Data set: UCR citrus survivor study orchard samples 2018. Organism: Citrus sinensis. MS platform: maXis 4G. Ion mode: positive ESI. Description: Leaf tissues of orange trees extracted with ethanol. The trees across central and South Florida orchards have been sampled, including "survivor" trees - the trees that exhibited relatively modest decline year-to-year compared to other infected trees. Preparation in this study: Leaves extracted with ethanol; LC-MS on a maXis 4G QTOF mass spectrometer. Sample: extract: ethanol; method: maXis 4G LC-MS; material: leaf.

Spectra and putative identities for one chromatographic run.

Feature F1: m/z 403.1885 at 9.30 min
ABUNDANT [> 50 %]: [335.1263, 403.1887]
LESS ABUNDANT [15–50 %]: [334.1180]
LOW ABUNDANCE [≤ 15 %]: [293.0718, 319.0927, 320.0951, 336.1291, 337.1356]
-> Likely formula C24H28O4 ([M+Na]+, ion C24H28NaO4+).
Annotated peaks: 403.1887 precursor | 335.1263 C19H20NaO4+ loss of C5H8 | 334.1180 C19H19NaO4+•
Candidates for C24H28O4 [M+Na]+, with the chance of each: Ponfolin, C=CC(C)(C)Oc1c2c(c(C(C)(C)C=C)c3oc(=O)ccc13)OC(C)(C)C=C2 0.26 | Clausarin, C=CC(C)(C)c1cc2c(O)c3c(c(C(C)(C)C=C)c2oc1=O)OC(C)(C)C=C3 0.04 | not listed 0.70

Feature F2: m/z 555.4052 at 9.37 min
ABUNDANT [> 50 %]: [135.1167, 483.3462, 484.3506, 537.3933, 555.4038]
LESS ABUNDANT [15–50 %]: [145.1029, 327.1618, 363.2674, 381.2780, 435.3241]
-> Composition C35H55O5+; not identified further.
Annotated peaks: 555.4038 precursor | 537.3933 C35H53O4+ loss of H2O | 483.3462 C31H47O4+ loss of C4H8O | 381.2780 C26H37O2+ | 363.2674 C26H35O+ | 135.1167 C10H15+

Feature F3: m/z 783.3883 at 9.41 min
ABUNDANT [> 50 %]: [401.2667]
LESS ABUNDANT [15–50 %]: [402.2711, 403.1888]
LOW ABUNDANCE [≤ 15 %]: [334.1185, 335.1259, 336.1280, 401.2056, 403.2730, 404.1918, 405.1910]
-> Composition C48H56NaO8+; not identified further. Another ion of the same compound would help confirm this.
Annotated peaks: 403.1888 C24H28NaO4+ | 401.2667 C23H38NaO4+ | 335.1259 C19H20NaO4+ | 334.1185 C19H19NaO4+•

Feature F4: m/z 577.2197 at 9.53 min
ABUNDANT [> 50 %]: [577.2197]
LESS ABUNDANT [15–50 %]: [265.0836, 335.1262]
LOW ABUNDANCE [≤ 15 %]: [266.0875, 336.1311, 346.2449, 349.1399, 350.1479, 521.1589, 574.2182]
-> Likely formula C34H34O7 ([M+Na]+, ion C34H34NaO7+). Likely class: Coumarins and derivatives.
Annotated peaks: 577.2197 precursor | 521.1589 C30H26NaO7+ loss of C4H8 | 335.1262 C19H20NaO4+ | 265.0836 C15H14NaO3+
Candidates for C34H34O7 [M+Na]+, with the chance of each: C=CC(C)(C)c1c2c3c(c4ccc(=O)oc14)OC(C)(C=Cc1c(OC)ccc4ccc(=O)oc14)CC3CC(C)(C)O2 0.12 | C=CC(C)(C)c1c2c3c(c4ccc(=O)oc14)OC(C)(C=Cc1cc4ccc(=O)oc4cc1OC)CC3CC(C)(C)O2 (in silico) 0.07 | not listed 0.81

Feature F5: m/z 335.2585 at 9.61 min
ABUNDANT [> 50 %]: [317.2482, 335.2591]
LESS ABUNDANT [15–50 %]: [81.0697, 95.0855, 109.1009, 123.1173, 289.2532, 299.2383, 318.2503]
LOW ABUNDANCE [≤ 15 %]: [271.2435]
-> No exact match. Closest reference: FA 18:2;O3 ([M+H-2H2O]+ 293.2111), shifted by +42.0470 (+C3H6). Ion formula C21H35O3+. The link is tentative.
Annotated peaks: 335.2591 precursor | 317.2482 C21H33O2+ loss of H2O | 299.2383 C21H31O+ loss of 2 H2O | 289.2532 C20H33O+ loss of CH2O2 | 271.2435 C20H31+ loss of CH2O2 + H2O | 123.1173 C9H15+ | 109.1009 C8H13+ | 95.0855 C7H11+ | 81.0697 C6H9+

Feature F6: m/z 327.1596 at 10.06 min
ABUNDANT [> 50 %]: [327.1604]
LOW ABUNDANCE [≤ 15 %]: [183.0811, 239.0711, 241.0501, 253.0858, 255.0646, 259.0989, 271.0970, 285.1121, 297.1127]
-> Likely formula C20H22O4 ([M+H]+, ion C20H23O4+).
Annotated peaks: 297.1127 C18H17O4+ loss of C2H6 | 285.1121 C17H17O4+ loss of C3H6 | 271.0970 C16H15O4+ loss of C4H8 | 255.0646 C15H11O4+ loss of C5H12 | 253.0858 C16H13O3+ loss of C4H10O | 241.0501 C14H9O4+ loss of C6H14 | 239.0711 C15H11O3+ loss of C5H12O | 183.0811 C13H11O+
Candidates for C20H22O4 [M+H]+, with the chance of each: Dentatin, C=CC(C)(C)c1c2c(c(OC)c3ccc(=O)oc13)C=CC(C)(C)O2 0.29 | C=CC(C)(C)c1c(OC)c2c(c3ccc(=O)oc13)OC(C)(C)C=C2 0.17 | not listed 0.54

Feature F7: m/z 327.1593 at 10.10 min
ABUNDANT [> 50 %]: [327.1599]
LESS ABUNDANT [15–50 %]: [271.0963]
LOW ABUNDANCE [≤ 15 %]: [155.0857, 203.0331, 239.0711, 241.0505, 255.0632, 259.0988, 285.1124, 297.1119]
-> Likely formula C20H22O4 ([M+H]+, ion C20H23O4+).
Annotated peaks: 327.1599 precursor | 297.1119 C18H17O4+ loss of C2H6 | 285.1124 C17H17O4+ loss of C3H6 | 271.0963 C16H15O4+ loss of C4H8 | 241.0505 C14H9O4+ loss of C6H14 | 239.0711 C15H11O3+ loss of C5H12O | 155.0857 C12H11+
Candidates for C20H22O4 [M+H]+, with the chance of each: Dentatin, C=CC(C)(C)c1c2c(c(OC)c3ccc(=O)oc13)C=CC(C)(C)O2 0.29 | C=CC(C)(C)c1c(OC)c2c(c3ccc(=O)oc13)OC(C)(C)C=C2 0.17 | not listed 0.54

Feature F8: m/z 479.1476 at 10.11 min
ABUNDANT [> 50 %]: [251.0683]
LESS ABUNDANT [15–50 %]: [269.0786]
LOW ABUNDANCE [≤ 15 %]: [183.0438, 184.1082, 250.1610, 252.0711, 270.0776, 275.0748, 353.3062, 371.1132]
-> Composition C28H24NaO6+; not identified further. Likely class: Coumarins and derivatives.
Annotated peaks: 269.0786 C14H14NaO4+ | 251.0683 C14H12NaO3+ | 183.0438 C12H7O2+

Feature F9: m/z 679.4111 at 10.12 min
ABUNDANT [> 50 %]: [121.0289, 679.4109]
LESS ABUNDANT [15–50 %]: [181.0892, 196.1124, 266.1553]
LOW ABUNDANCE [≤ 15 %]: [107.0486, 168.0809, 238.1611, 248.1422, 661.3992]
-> C33H53F2N8O5+ fits the precursor and fragments; [M+H]+ of C33H52F2N8O5. Structure not assigned.
Annotated peaks: 679.4109 precursor | 661.3992 C33H51F2N8O4+ loss of H2O | 107.0486 C7H7O+

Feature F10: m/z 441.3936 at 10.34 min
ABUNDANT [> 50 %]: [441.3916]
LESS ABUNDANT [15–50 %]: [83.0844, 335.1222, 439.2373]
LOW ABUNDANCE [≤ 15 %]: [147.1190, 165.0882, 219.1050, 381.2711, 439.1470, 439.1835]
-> No confident match or formula.

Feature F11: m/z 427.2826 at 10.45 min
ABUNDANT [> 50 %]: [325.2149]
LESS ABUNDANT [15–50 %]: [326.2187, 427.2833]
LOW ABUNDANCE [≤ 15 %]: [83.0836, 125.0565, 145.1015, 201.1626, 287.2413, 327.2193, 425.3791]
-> Likely formula C25H40O4 ([M+Na]+, ion C25H40NaO4+).
Annotated peaks: 427.2833 precursor | 325.2149 C20H30NaO2+
Candidates for C25H40O4 [M+Na]+, with the chance of each: CCC(C)C(=O)OC1CC(C)CC2C(C)=CC(C)C(CCC3CCCC(=O)O3)C12 0.06 | CCC(C)C(=O)OC12CC3CC(C4(O)CCCC4)(C1)CC(C1(O)CCCC1)(C3)C2 0.04 | not listed 0.90

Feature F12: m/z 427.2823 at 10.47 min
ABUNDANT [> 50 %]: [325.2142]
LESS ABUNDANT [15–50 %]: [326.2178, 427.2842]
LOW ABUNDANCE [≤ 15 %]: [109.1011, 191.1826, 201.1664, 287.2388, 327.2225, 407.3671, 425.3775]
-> Likely formula C25H40O4 ([M+Na]+, ion C25H40NaO4+).
Annotated peaks: 427.2842 precursor | 325.2142 C20H30NaO2+
Candidates for C25H40O4 [M+Na]+, with the chance of each: CCC(C)C(=O)OC1CC(C)CC2C(C)=CC(C)C(CCC3CCCC(=O)O3)C12 0.06 | CCC(C)C(=O)OC12CC3CC(C4(O)CCCC4)(C1)CC(C1(O)CCCC1)(C3)C2 0.04 | not listed 0.90

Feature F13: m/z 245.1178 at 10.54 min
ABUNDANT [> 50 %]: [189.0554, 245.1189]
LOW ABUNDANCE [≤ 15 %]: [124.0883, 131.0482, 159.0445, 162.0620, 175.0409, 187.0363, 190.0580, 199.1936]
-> Likely formula C15H16O3 ([M+H]+, ion C15H17O3+). Likely class: Coumarins and derivatives.
Annotated peaks: 245.1189 precursor | 189.0554 C11H9O3+ loss of C4H8 | 159.0445 C10H7O2+ loss of C5H10O
Candidates, with the chance of each: Osthole, COc1ccc2ccc(=O)oc2c1CC=C(C)C as [M+H]+ 0.25 | 7-methoxy-8-pent-2-enylchromen-2-one, CCC=CCc1c(OC)ccc2ccc(=O)oc12 as [M+H]+ 0.06 | Osthol, COc1ccc2ccc(=O)oc2c1CCC(C)(C)O as [M+H-H2O]+ 0.06 | 7-methoxy-8-(3-methylbut-3-enyl)chromen-2-one, C=C(C)CCc1c(OC)ccc2ccc(=O)oc12 as [M+H]+ 0.03 | not listed 0.60

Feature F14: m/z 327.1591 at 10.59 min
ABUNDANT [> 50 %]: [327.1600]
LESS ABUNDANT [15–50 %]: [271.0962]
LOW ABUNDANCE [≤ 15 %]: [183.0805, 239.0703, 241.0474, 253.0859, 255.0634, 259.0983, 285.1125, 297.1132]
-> Likely formula C20H22O4 ([M+H]+, ion C20H23O4+).
Annotated peaks: 327.1600 precursor | 297.1132 C18H17O4+ loss of C2H6 | 285.1125 C17H17O4+ loss of C3H6 | 271.0962 C16H15O4+ loss of C4H8 | 253.0859 C16H13O3+ loss of C4H10O | 239.0703 C15H11O3+ loss of C5H12O | 183.0805 C13H11O+
Candidates for C20H22O4 [M+H]+, with the chance of each: Dentatin, C=CC(C)(C)c1c2c(c(OC)c3ccc(=O)oc13)C=CC(C)(C)O2 0.29 | C=CC(C)(C)c1c(OC)c2c(c3ccc(=O)oc13)OC(C)(C)C=C2 0.17 | not listed 0.54

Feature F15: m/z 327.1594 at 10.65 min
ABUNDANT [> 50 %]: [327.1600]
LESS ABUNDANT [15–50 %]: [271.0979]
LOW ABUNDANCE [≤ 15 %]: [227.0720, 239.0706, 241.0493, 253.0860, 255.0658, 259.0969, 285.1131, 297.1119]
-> Likely formula C20H22O4 ([M+H]+, ion C20H23O4+).
Annotated peaks: 327.1600 precursor | 297.1119 C18H17O4+ loss of C2H6 | 285.1131 C17H17O4+ loss of C3H6 | 271.0979 C16H15O4+ loss of C4H8 | 259.0969 C15H15O4+ loss of C5H8 | 255.0658 C15H11O4+ loss of C5H12 | 253.0860 C16H13O3+ loss of C4H10O | 241.0493 C14H9O4+ loss of C6H14 | 239.0706 C15H11O3+ loss of C5H12O
Candidates for C20H22O4 [M+H]+, with the chance of each: Dentatin, C=CC(C)(C)c1c2c(c(OC)c3ccc(=O)oc13)C=CC(C)(C)O2 0.29 | C=CC(C)(C)c1c(OC)c2c(c3ccc(=O)oc13)OC(C)(C)C=C2 0.17 | not listed 0.54

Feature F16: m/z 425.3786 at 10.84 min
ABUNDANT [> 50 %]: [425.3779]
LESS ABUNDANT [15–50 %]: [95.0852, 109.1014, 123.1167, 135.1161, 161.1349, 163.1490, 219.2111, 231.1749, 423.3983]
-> Composition C30H49O+; not identified further. Likely class: Prenol lipids.
Annotated peaks: 425.3779 precursor | 231.1749 C16H23O+ | 219.2111 C16H27+ | 163.1490 C12H19+ | 135.1161 C10H15+ | 123.1167 C9H15+ | 109.1014 C8H13+ | 95.0852 C7H11+
Candidates, with the chance of each: Uvaol, CC1CCC2(CO)CCC3(C)C(=CCC4C5(C)CCC(O)C(C)(C)C5CCC43C)C2C1C as [M+H-H2O]+ 0.10 | Lupenone, C=C(C)C1CCC2(C)CCC3(C)C(CCC4C5(C)CCC(=O)C(C)(C)C5CCC43C)C12 as [M+H]+ 0.06 | Betulin, C=C(C)C1CCC2(CO)CCC3(C)C(CCC4C5(C)CCC(O)C(C)(C)C5CCC43C)C12 as [M+H-H2O]+ 0.04 | not listed 0.80

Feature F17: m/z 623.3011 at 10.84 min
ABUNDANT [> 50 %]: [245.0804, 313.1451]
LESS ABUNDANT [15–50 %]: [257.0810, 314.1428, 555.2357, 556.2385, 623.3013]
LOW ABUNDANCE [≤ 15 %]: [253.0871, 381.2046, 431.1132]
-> Likely formula C39H42O7 ([M+H]+, ion C39H43O7+).
Annotated peaks: 623.3013 precursor | 431.1132 C25H19O7+ | 313.1451 C19H21O4+ | 257.0810 C15H13O4+ | 253.0871 C16H13O3+ | 245.0804 C14H13O4+

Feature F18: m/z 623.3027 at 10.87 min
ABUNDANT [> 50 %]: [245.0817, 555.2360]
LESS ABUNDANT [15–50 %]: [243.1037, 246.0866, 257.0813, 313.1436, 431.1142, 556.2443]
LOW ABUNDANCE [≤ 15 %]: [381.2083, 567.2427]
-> Likely formula C39H42O7 ([M+H]+, ion C39H43O7+).
Annotated peaks: 556.2443 C34H36O7+• | 431.1142 C25H19O7+ | 313.1436 C19H21O4+ | 257.0813 C15H13O4+ | 245.0817 C14H13O4+

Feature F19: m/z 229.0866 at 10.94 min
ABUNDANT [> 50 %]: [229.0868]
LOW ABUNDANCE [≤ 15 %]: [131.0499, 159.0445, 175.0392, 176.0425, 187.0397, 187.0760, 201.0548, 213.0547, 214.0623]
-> Composition C14H13O3+; not identified further. Likely class: Coumarins and derivatives.
Annotated peaks: 229.0868 precursor | 214.0623 C13H10O3+• | 213.0547 C13H9O3+ loss of CH4 | 201.0548 C12H9O3+ loss of C2H4 | 187.0760 C12H11O2+ loss of C2H2O | 187.0397 C11H7O3+ loss of C3H6 | 175.0392 C10H7O3+ loss of C4H6 | 159.0445 C10H7O2+ loss of C4H6O | 131.0499 C9H7O+ loss of C5H6O2

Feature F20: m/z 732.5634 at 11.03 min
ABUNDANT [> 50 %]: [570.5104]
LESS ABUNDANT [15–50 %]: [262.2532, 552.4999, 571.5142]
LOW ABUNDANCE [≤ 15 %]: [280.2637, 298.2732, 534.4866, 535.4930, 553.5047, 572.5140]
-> Likely formula C40H77NO10 ([M+H]+, ion C40H78NO10+). Likely class: Sphingolipids.
Annotated peaks: 570.5104 C34H68NO5+ | 552.4999 C34H66NO4+ | 280.2637 C18H34NO+ | 262.2532 C18H32N+

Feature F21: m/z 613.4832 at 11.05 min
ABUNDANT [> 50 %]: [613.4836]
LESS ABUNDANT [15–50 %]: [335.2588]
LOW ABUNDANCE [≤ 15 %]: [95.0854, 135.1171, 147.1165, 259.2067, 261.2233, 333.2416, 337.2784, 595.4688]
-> Likely formula C39H64O5 ([M+H]+, ion C39H65O5+). Likely class: Glycerolipids.
Annotated peaks: 613.4836 precursor | 335.2588 C21H35O3+ | 333.2416 C21H33O3+ | 259.2067 C18H27O+ | 147.1165 C11H15+ | 135.1171 C10H15+ | 95.0854 C7H11+

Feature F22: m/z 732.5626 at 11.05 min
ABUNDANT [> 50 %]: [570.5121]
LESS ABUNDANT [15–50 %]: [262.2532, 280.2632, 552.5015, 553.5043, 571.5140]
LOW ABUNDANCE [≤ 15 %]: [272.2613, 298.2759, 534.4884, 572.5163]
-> Likely formula C40H77NO10 ([M+H]+, ion C40H78NO10+). Likely class: Sphingolipids.
Annotated peaks: 570.5121 C34H68NO5+ | 552.5015 C34H66NO4+ | 534.4884 C34H64NO3+ | 280.2632 C18H34NO+ | 262.2532 C18H32N+

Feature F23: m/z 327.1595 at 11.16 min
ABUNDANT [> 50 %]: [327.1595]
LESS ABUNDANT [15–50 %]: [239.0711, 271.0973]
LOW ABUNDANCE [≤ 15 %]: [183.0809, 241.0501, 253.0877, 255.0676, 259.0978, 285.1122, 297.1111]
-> Likely formula C20H22O4 ([M+H]+, ion C20H23O4+).
Annotated peaks: 327.1595 precursor | 285.1122 C17H17O4+ loss of C3H6 | 271.0973 C16H15O4+ loss of C4H8 | 259.0978 C15H15O4+ loss of C5H8 | 241.0501 C14H9O4+ loss of C6H14 | 239.0711 C15H11O3+ loss of C5H12O | 183.0809 C13H11O+
Candidates for C20H22O4 [M+H]+, with the chance of each: Dentatin, C=CC(C)(C)c1c2c(c(OC)c3ccc(=O)oc13)C=CC(C)(C)O2 0.29 | C=CC(C)(C)c1c(OC)c2c(c3ccc(=O)oc13)OC(C)(C)C=C2 0.17 | not listed 0.54

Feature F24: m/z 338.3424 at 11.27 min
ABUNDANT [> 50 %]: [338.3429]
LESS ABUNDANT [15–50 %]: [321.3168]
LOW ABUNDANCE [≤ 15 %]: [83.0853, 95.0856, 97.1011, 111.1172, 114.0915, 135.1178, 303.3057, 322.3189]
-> Lipid FA 22:1 amide (C22H43NO, [M+H]+), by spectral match. Belongs to fatty acid amide.
Annotated peaks: 338.3429 precursor | 321.3168 C22H41O+ loss of NH3 | 303.3057 C22H39+ loss of H2O + NH3 | 135.1178 C10H15+ | 114.0915 C6H12NO+ | 111.1172 C8H15+ | 97.1011 C7H13+ | 95.0856 C7H11+ | 83.0853 C6H11+

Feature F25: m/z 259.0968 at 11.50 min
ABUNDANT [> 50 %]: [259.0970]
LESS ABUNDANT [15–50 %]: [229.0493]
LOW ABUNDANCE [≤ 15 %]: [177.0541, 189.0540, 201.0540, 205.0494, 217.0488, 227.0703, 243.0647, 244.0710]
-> Likely formula C15H14O4 ([M+H]+, ion C15H15O4+). Likely class: Coumarins and derivatives.
Annotated peaks: 259.0970 precursor | 243.0647 C14H11O4+ loss of CH4 | 229.0493 C13H9O4+ loss of C2H6 | 227.0703 C14H11O3+ loss of CH4O | 205.0494 C11H9O4+ loss of C4H6 | 201.0540 C12H9O3+ loss of C3H6O | 189.0540 C11H9O3+ loss of C4H6O | 177.0541 C10H9O3+ loss of C5H6O
Candidates for C15H14O4 [M+H]+, with the chance of each: Xanthoxyletin, COc1c2c(cc3oc(=O)ccc13)OC(C)(C)C=C2 0.24 | 5-Methoxyseselin, COc1cc2c(c3oc(=O)ccc13)C=CC(C)(C)O2 0.07 | not listed 0.69

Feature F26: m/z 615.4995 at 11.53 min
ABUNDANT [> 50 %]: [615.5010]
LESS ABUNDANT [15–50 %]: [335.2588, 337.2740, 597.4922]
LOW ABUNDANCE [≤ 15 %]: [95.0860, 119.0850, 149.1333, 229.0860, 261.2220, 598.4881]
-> Best ion formula, uncertain: C39H67O5+.
Annotated peaks: 615.5010 precursor | 337.2740 C21H37O3+ | 335.2588 C21H35O3+ | 261.2220 C18H29O+ | 229.0860 C14H13O3+ | 149.1333 C11H17+ | 119.0850 C9H11+ | 95.0860 C7H11+

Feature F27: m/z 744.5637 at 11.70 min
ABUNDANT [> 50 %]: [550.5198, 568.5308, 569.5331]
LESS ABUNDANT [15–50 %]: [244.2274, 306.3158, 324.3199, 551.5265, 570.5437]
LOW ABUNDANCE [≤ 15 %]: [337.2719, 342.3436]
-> Composition C41H78NO10+; not identified further. Likely class: Sphingolipids.
Annotated peaks: 568.5308 C35H70NO4+ | 550.5198 C35H68NO3+ | 306.3158 C21H40N+ | 244.2274 C14H30NO2+

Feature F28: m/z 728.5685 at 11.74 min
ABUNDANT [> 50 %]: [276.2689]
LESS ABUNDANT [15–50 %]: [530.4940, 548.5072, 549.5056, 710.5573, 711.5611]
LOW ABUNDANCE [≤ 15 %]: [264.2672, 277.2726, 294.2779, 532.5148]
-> Lipid HexCer 35:2;O3 (C41H77NO9, [M+H]+); chains and positions are not fixed.
Annotated peaks: 710.5573 C41H76NO8+ loss of H2O | 549.5056 C39H65O+ | 530.4940 C35H64NO2+ | 276.2689 C19H34N+

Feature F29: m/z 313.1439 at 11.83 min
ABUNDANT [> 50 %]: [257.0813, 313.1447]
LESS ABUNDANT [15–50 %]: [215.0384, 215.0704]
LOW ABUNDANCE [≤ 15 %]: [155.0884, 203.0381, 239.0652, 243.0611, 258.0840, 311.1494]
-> Likely formula C19H20O4 ([M+H]+, ion C19H21O4+).
Annotated peaks: 313.1447 precursor | 257.0813 C15H13O4+ loss of C4H8 | 215.0704 C13H11O3+ loss of C6H10O

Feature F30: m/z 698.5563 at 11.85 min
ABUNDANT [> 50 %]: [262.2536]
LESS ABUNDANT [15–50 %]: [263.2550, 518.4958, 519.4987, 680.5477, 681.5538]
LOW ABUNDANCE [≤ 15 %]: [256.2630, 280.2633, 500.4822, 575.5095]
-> Likely formula C40H75NO8 ([M+H]+, ion C40H76NO8+). Likely class: Sphingolipids.
Annotated peaks: 681.5538 C40H75NO7+• | 680.5477 C40H74NO7+ loss of H2O | 518.4958 C34H64NO2+ | 500.4822 C34H62NO+ | 280.2633 C18H34NO+ | 262.2536 C18H32N+ | 256.2630 C16H34NO+

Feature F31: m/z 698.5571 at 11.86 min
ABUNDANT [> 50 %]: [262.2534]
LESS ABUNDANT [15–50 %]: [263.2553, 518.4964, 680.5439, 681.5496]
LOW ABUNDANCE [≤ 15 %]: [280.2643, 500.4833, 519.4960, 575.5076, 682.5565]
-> Likely formula C40H75NO8 ([M+H]+, ion C40H76NO8+). Likely class: Sphingolipids.
Annotated peaks: 500.4833 C34H62NO+ | 280.2643 C18H34NO+ | 262.2534 C18H32N+

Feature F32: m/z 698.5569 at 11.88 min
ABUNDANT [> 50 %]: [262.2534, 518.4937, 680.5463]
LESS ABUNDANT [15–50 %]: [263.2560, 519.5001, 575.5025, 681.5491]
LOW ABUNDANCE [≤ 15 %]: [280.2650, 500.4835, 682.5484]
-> Likely formula C40H75NO8 ([M+H]+, ion C40H76NO8+). Likely class: Sphingolipids.
Annotated peaks: 680.5463 C40H74NO7+ loss of H2O | 575.5025 C37H67O4+ | 518.4937 C34H64NO2+ | 500.4835 C34H62NO+ | 280.2650 C18H34NO+ | 262.2534 C18H32N+

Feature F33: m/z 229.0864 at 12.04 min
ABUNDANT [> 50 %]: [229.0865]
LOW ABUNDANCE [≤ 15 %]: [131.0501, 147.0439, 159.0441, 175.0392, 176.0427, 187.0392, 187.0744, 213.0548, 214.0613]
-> Composition C14H13O3+; not identified further. Likely class: Coumarins and derivatives.
Annotated peaks: 229.0865 precursor | 213.0548 C13H9O3+ loss of CH4 | 187.0392 C11H7O3+ loss of C3H6 | 175.0392 C10H7O3+ loss of C4H6 | 159.0441 C10H7O2+ loss of C4H6O | 147.0439 C9H7O2+ loss of C5H6O | 131.0501 C9H7O+ loss of C5H6O2

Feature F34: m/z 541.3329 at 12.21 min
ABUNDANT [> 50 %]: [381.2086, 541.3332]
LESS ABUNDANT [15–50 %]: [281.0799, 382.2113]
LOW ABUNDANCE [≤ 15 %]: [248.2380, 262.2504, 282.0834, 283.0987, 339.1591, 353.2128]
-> No annotation.

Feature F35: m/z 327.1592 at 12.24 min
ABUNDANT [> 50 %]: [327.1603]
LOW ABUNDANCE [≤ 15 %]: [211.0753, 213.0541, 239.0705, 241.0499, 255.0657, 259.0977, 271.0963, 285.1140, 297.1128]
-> Likely formula C20H22O4 ([M+H]+, ion C20H23O4+).
Annotated peaks: 327.1603 precursor | 297.1128 C18H17O4+ loss of C2H6 | 271.0963 C16H15O4+ loss of C4H8 | 259.0977 C15H15O4+ loss of C5H8 | 255.0657 C15H11O4+ loss of C5H12 | 241.0499 C14H9O4+ loss of C6H14 | 239.0705 C15H11O3+ loss of C5H12O | 213.0541 C13H9O3+ | 211.0753 C14H11O2+
Candidates for C20H22O4 [M+H]+, with the chance of each: Dentatin, C=CC(C)(C)c1c2c(c(OC)c3ccc(=O)oc13)C=CC(C)(C)O2 0.29 | C=CC(C)(C)c1c(OC)c2c(c3ccc(=O)oc13)OC(C)(C)C=C2 0.17 | not listed 0.54

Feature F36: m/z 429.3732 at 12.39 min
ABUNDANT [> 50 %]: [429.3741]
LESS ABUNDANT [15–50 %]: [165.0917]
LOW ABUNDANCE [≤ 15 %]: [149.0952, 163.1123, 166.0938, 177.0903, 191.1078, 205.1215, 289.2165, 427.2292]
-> Composition C29H49O2+; not identified further. Likely class: Prenol lipids.
Annotated peaks: 429.3741 precursor | 289.2165 C19H29O2+ | 191.1078 C12H15O2+ | 165.0917 C10H13O2+ | 163.1123 C11H15O+
Candidates for C29H48O2 [M+H]+, with the chance of each: Cc1c(C)c2c(c(C)c1O)CCC(C)(C=CCC(C)CCCC(C)CCCC(C)C)O2 0.26 | not listed 0.74

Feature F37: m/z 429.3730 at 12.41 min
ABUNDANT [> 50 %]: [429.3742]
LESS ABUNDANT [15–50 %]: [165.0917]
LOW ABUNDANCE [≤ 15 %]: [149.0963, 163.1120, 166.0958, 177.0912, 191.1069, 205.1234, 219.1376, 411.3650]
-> Composition C29H49O2+; not identified further. Likely class: Prenol lipids.
Annotated peaks: 429.3742 precursor | 219.1376 C14H19O2+ | 205.1234 C13H17O2+ | 191.1069 C12H15O2+ | 177.0912 C11H13O2+ | 165.0917 C10H13O2+ | 163.1120 C11H15O+ | 149.0963 C10H13O+

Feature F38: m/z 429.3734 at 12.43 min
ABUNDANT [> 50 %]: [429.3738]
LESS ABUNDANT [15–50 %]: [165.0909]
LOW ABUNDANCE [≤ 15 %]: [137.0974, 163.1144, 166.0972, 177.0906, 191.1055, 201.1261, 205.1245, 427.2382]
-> Composition C29H49O2+; not identified further. Likely class: Prenol lipids.
Annotated peaks: 429.3738 precursor | 177.0906 C11H13O2+ | 165.0909 C10H13O2+
Candidates for C29H48O2 [M+H]+, with the chance of each: Cc1c(C)c2c(c(C)c1O)CCC(C)(C=CCC(C)CCCC(C)CCCC(C)C)O2 0.26 | not listed 0.74
